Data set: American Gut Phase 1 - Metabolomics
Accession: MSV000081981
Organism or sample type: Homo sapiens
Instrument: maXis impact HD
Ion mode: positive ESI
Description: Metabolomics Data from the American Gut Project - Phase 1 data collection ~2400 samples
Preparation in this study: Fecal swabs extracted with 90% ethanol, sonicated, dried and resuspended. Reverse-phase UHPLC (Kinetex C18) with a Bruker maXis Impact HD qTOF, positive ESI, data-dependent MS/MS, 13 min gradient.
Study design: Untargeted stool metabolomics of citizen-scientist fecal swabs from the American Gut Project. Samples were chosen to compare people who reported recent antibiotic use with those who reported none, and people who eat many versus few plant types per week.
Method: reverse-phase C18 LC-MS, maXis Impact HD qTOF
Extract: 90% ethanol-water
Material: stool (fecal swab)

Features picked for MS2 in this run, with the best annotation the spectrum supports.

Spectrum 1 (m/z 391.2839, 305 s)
m/z 119.0891;6 133.1020;7 145.1021;33 147.1164;8 149.1328;20(C11H17+) 173.1291;11 209.1339;7 213.1635;8(C16H21+) 215.1793;7(C16H23+) 216.1829;9 245.1499;12 297.2220;8 309.2584;55(C23H33+ (loss of CH6O4)) 310.2589;15 337.2533;18(C24H33O+ (loss of 3 H2O)) 355.2083;9 355.2628;99(C24H35O2+ (loss of 2 H2O)) 356.2645;29 357.2773;9 373.2731;100(C24H37O3+ (loss of H2O)) 374.2798;18(C24H38O3+•) 391.2846;16(C24H39O4+ precursor).
Which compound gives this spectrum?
[M+H]+ of C24H38O4. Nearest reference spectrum 12-Ketolithocholic acid, C12(C)C(=O)CC3C(CCC4CC(O)CCC43C)C1CCC2C(C)CCC(=O)O; the fit is partial, so an isomer is as likely.

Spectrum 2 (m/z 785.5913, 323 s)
m/z 161.1337;6 167.1102;4 187.1472;5(C14H19+) 215.1457;4 225.1688;5 229.1605;4 243.2095;10(C18H27+) 308.9336;4 339.2693;7(C24H35O+) 357.2795;100(C24H37O2+) 358.2812;34 359.2911;6 375.2870;24(C24H39O3+) 393.3029;6 395.2347;5(C29H31O+) 663.3021;5 743.4280;17 761.4315;6 766.5654;7 767.5859;6 783.3395;31 785.5967;4(C48H81O8+ precursor).
What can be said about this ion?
Composition C48H81O8+; not identified further. (p = 0.99)

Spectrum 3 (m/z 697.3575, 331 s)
m/z 117.0714;6(C6H10FO+) 135.0867;6 143.0847;5 187.1368;5 188.0810;5(C10H10N3O+) 226.0887;4 233.8803;6 287.1753;6 345.3430;9 357.1447;13 371.1641;100(C23H20FN4+) 372.1619;19 397.2427;5 401.2308;5 403.3164;7 437.1863;4 505.8031;5 554.7234;6 564.0860;5 653.3081;5 677.3482;5(C39H43F2N8O+ (loss of HF)) 697.3577;6(C39H44F3N8O+ precursor).
Which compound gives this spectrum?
Formula only (level 4): C39H43F3N8O, [M+H]+.
